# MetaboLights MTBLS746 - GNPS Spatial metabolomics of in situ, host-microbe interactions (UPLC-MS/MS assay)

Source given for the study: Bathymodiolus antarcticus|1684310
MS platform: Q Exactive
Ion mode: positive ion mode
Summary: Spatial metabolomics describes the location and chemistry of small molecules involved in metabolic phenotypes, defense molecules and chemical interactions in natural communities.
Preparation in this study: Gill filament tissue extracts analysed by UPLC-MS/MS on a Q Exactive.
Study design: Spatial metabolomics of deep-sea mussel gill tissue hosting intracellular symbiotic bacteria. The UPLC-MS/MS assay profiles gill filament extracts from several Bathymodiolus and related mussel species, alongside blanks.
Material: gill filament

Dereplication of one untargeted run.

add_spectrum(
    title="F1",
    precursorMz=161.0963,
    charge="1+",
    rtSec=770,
    ions={161.0963: (100, "C11H13O+ (precursor)"), 133.0650: (45, "C9H9O+ loss of C2H4"), 119.0859: (7, "C9H11+ loss of C2H2O"), 105.0703: (2, "C8H9+ loss of C3H4O"), 133.1015: (2, "C10H13+ loss of CO"), 91.0548: 2, 143.0857: 2, 117.0702: 1, 90.9483: 1, 118.9430: 1}
)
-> Ion formula C11H13O+; adduct and structure open. Confidence 1.00.

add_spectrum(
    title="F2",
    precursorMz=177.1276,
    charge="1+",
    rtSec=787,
    ions={177.1275: (100, "C12H17O+ (precursor)"), 59.0500: (17, "C3H7O+"), 98.9847: 11, 159.1170: (10, "C12H15+ loss of H2O"), 149.0235: 5, 149.0962: (4, "C10H13O+ loss of C2H4"), 131.0857: (3, "C10H11+ loss of C2H6O"), 119.0859: (3, "C9H11+ loss of C3H6O"), 117.0702: (1, "C9H9+ loss of C3H8O"), 91.0547: (1, "C7H7+ loss of C5H10O"), 162.1041: 1, 159.0807: 1, 135.0806: (1, "C9H11O+ loss of C3H6"), 66.9965: 1, 121.1016: (1, "C9H13+ loss of C3H4O"), 107.0859: 1, 93.0704: 1, 135.1170: 1, 133.1012: 1}
)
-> Ion formula C12H17O+; adduct and structure open. Confidence 0.98.

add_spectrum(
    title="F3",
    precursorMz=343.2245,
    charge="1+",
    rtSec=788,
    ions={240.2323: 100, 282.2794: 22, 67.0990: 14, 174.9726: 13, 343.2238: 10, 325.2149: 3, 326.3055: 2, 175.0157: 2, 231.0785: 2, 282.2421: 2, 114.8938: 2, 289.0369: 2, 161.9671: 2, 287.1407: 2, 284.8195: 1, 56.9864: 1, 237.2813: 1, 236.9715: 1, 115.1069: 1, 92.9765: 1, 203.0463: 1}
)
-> No annotation.

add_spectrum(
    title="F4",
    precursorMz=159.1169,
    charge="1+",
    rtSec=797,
    ions={159.1170: (100, "C12H15+ (precursor)"), 131.0857: (45, "C10H11+ loss of C2H4"), 117.0702: (27, "C9H9+ loss of C3H6"), 119.0858: (7, "C9H11+ loss of C3H4"), 91.0548: (5, "C7H7+ loss of C5H8"), 105.0703: (2, "C8H9+ loss of C4H6"), 144.0935: 2, 81.0705: 2, 142.0041: 1, 114.0664: 1, 95.0497: 1, 131.1180: 1, 57.0708: 1, 72.0451: 1, 114.0553: 1, 103.0951: 1}
)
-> Ion formula C12H15+; adduct and structure open. Confidence 1.00.

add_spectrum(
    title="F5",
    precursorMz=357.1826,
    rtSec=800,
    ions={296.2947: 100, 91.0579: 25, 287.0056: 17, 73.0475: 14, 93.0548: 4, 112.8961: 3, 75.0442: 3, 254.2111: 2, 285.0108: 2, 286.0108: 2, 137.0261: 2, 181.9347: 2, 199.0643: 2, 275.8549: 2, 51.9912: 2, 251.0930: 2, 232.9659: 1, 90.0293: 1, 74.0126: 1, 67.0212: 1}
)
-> Unknown.

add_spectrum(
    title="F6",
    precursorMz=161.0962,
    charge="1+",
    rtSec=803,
    ions={161.0963: (100, "C11H13O+ (precursor)"), 133.0650: (48, "C9H9O+ loss of C2H4"), 119.0859: (8, "C9H11+ loss of C2H2O"), 105.0703: (4, "C8H9+ loss of C3H4O"), 133.1013: (3, "C10H13+ loss of CO"), 91.0548: (3, "C7H7+ loss of C4H6O"), 66.9952: 2, 143.0857: 2, 117.0703: 2}
)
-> Ion formula C11H13O+; adduct and structure open. Confidence 1.00.

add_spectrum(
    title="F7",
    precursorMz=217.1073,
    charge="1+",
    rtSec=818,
    ions={155.0704: (100, "C8H11O3+ loss of C2H6O2"), 71.0863: (100, "C5H11+"), 173.0810: (94, "C8H13O4+ loss of C2H4O"), 57.0708: (79, "C4H9+"), 217.1073: (76, "C10H17O5+ (precursor)"), 111.0445: (55, "C6H7O2+"), 105.0373: 29, 129.0549: (15, "C6H9O3+ loss of C4H8O2"), 89.0425: 14, 89.0603: (14, "C4H9O2+"), 101.0601: (13, "C5H9O2+"), 199.0967: (9, "C10H15O4+ loss of H2O"), 83.0499: (8, "C5H7O+"), 83.0863: (5, "C6H11+"), 69.0707: (4, "C5H9+"), 87.0270: 4, 55.0552: 4, 67.9262: 3, 85.0656: 2, 127.0756: 2, 175.0754: 2, 111.0810: 2, 130.0325: 2, 189.1274: 1, 61.0116: 1, 171.1173: 1, 87.0447: 1, 176.8454: 1, 95.0860: 1, 126.9988: 1}
)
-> Tentative composition C10H17O5+. Confidence 0.79.

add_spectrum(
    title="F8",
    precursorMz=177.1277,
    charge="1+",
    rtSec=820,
    ions={177.1275: (100, "C12H17O+ (precursor)"), 59.0500: (18, "C3H7O+"), 98.9847: 12, 159.1170: (10, "C12H15+ loss of H2O"), 149.0235: 5, 149.0963: (4, "C10H13O+ loss of C2H4"), 131.0858: (3, "C10H11+ loss of C2H6O"), 119.0859: (3, "C9H11+ loss of C3H6O"), 117.0702: (1, "C9H9+ loss of C3H8O"), 91.0548: (1, "C7H7+ loss of C5H10O"), 162.1041: 1, 121.1015: (1, "C9H13+ loss of C3H4O"), 159.0809: 1, 57.0708: 1, 135.0806: 1, 107.0860: 1}
)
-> Ion formula C12H17O+; adduct and structure open. Confidence 0.98.

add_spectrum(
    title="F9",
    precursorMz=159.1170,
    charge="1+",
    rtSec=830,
    ions={159.1170: (100, "C12H15+ (precursor)"), 131.0858: (50, "C10H11+ loss of C2H4"), 117.0702: (30, "C9H9+ loss of C3H6"), 119.0858: (8, "C9H11+ loss of C3H4"), 91.0548: (5, "C7H7+ loss of C5H8"), 131.1183: 3, 105.0703: (3, "C8H9+ loss of C4H6"), 95.0496: 2, 113.0599: 1, 144.0936: 1, 114.0666: 1, 142.0042: 1, 81.0706: 1, 72.0451: 1, 95.0860: 1, 96.0529: 1, 141.0006: 1, 103.0952: 1, 157.1010: 1, 114.0551: 1, 57.0343: 1}
)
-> Ion formula C12H15+; adduct and structure open. Confidence 1.00.

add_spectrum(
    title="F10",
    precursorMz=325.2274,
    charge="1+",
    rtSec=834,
    ions={86.0970: (100, "C5H12N+"), 91.0548: (50, "C7H7+"), 233.1650: (47, "C14H21N2O+ loss of C7H8"), 325.2278: (16, "C21H29N2O+ (precursor)"), 223.0756: 11, 114.8936: 4, 84.0814: (4, "C5H10N+"), 251.1065: 2, 112.8961: 2, 251.0702: 2, 233.0602: 2, 109.1015: 1, 67.0550: 1}
)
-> Ion formula C21H29N2O+; adduct and structure open. Confidence 1.00.

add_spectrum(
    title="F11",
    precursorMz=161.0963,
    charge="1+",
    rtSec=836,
    ions={161.0962: (100, "C11H13O+ (precursor)"), 133.0650: (46, "C9H9O+ loss of C2H4"), 119.0858: (6, "C9H11+ loss of C2H2O"), 105.0703: (3, "C8H9+ loss of C3H4O"), 133.1014: (2, "C10H13+ loss of CO"), 91.0547: (2, "C7H7+ loss of C4H6O"), 66.9969: 2, 143.0857: 2, 117.0701: 1, 90.9481: 1}
)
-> Ion formula C11H13O+; adduct and structure open. Confidence 1.00.

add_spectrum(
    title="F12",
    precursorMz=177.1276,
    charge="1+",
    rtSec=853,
    ions={177.1276: (100, "C12H17O+ (precursor)"), 59.0500: (19, "C3H7O+"), 98.9847: 13, 159.1171: (11, "C12H15+ loss of H2O"), 149.0235: 5, 149.0963: (4, "C10H13O+ loss of C2H4"), 131.0858: (3, "C10H11+ loss of C2H6O"), 119.0859: (2, "C9H11+ loss of C3H6O"), 117.0702: (1, "C9H9+ loss of C3H8O"), 91.0548: (1, "C7H7+ loss of C5H10O"), 162.1039: 1, 57.0708: 1, 121.1013: 1, 135.1169: 1, 135.0806: 1}
)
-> Ion formula C12H17O+; adduct and structure open. Confidence 0.98.

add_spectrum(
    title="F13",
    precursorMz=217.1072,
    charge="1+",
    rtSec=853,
    ions={71.0863: (100, "C5H11+"), 155.0704: (97, "C8H11O3+ loss of C2H6O2"), 173.0810: (96, "C8H13O4+ loss of C2H4O"), 57.0707: (78, "C4H9+"), 217.1072: (76, "C10H17O5+ (precursor)"), 111.0444: (57, "C6H7O2+"), 105.0373: 26, 89.0603: (17, "C4H9O2+"), 89.0425: 16, 129.0548: (15, "C6H9O3+ loss of C4H8O2"), 101.0601: (13, "C5H9O2+"), 199.0970: (10, "C10H15O4+ loss of H2O"), 87.0270: 6, 83.0498: (5, "C5H7O+"), 69.0707: (5, "C5H9+"), 55.0551: (4, "C4H7+"), 83.0862: 2, 85.0653: 2, 61.0114: 2, 130.0322: 2, 175.1121: 2, 111.0806: 2, 147.1173: 2, 119.0857: 1, 175.0753: 1, 107.0861: 1, 127.0758: 1, 133.1015: 1, 159.1167: 1, 139.0153: 1, 87.0447: 1}
)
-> Likely formula C10H16O5 ([M+H]+, ion C10H17O5+). Confidence 0.76.

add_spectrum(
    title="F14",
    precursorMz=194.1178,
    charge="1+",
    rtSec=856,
    ions={194.1177: (100, "C11H16NO2+ (precursor)"), 135.0442: (21, "C8H7O2+ loss of C3H9N"), 58.0660: (10, "C3H8N+"), 149.0597: (1, "C9H9O2+ loss of C2H7N")}
)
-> Likely formula C11H15NO2 ([M+H]+, ion C11H16NO2+). Confidence 0.94.
Ranked candidates for C11H15NO2 [M+H]+: 0.27 1,3-Benzodioxolylbutanamine, CCC(N)Cc1ccc2c(c1)OCO2; 0.07 3-[[ethyl(methyl)amino]methyl]benzoic acid, CCN(C)Cc1cccc(C(=O)O)c1; 0.03 4-[[ethyl(methyl)amino]methyl]benzoic acid, CCN(C)Cc1ccc(C(=O)O)cc1; 0.03 CNC(C)Cc1cccc(C(=O)O)c1 (in silico); 0.60 something else

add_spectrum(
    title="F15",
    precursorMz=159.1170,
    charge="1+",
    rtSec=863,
    ions={159.1171: (100, "C12H15+ (precursor)"), 131.0858: (53, "C10H11+ loss of C2H4"), 117.0703: (27, "C9H9+ loss of C3H6"), 119.0859: (6, "C9H11+ loss of C3H4"), 91.0549: (5, "C7H7+ loss of C5H8"), 131.1180: 4, 105.0704: 2, 142.0042: 2, 103.0952: 2, 95.0499: 1, 72.0450: 1, 144.0936: 1, 114.0666: 1, 141.0008: 1, 57.0708: 1, 113.0602: 1, 95.0863: 1, 157.1012: 1, 114.0553: 1, 96.0531: 1, 71.0500: 1}
)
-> Ion formula C12H15+; adduct and structure open. Confidence 1.00.

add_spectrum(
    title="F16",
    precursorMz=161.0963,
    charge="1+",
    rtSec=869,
    ions={161.0962: (100, "C11H13O+ (precursor)"), 133.0650: (46, "C9H9O+ loss of C2H4"), 119.0859: (6, "C9H11+ loss of C2H2O"), 105.0703: (3, "C8H9+ loss of C3H4O"), 133.1012: (2, "C10H13+ loss of CO"), 91.0547: (2, "C7H7+ loss of C4H6O"), 143.0855: 2, 66.9961: 1, 66.9942: 1, 117.0703: 1}
)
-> Ion formula C11H13O+; adduct and structure open. Confidence 1.00.

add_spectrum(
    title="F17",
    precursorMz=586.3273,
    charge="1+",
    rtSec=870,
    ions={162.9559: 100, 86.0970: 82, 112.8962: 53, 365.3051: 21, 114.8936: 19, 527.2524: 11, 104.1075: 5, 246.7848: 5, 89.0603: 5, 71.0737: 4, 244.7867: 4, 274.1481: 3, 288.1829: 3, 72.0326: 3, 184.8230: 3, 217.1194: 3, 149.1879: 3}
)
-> No annotation.

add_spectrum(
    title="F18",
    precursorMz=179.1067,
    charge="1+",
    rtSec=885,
    ions={161.0962: (100, "C11H13O+ loss of H2O"), 59.0500: (89, "C3H7O+"), 179.1068: (70, "C11H15O2+ (precursor)"), 119.0858: (56, "C9H11+ loss of C2H4O2"), 121.0651: (32, "C8H9O+ loss of C3H6O"), 133.0649: (6, "C9H9O+ loss of C2H6O"), 91.0548: (5, "C7H7+ loss of C4H8O2"), 161.1326: 2, 95.0861: 1, 81.0705: 1, 119.0530: 1, 133.1013: 1}
)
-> Likely formula C11H14O2 ([M+H]+, ion C11H15O2+). Confidence 0.96.
Ranked candidates for C11H14O2 [M+H]+: 0.31 1-[4-(2-hydroxypropan-2-yl)phenyl]ethanone, CC(=O)c1ccc(C(C)(C)O)cc1; 0.08 1-[3-(2-hydroxypropan-2-yl)phenyl]ethanone, CC(=O)c1cccc(C(C)(C)O)c1; 0.61 something else
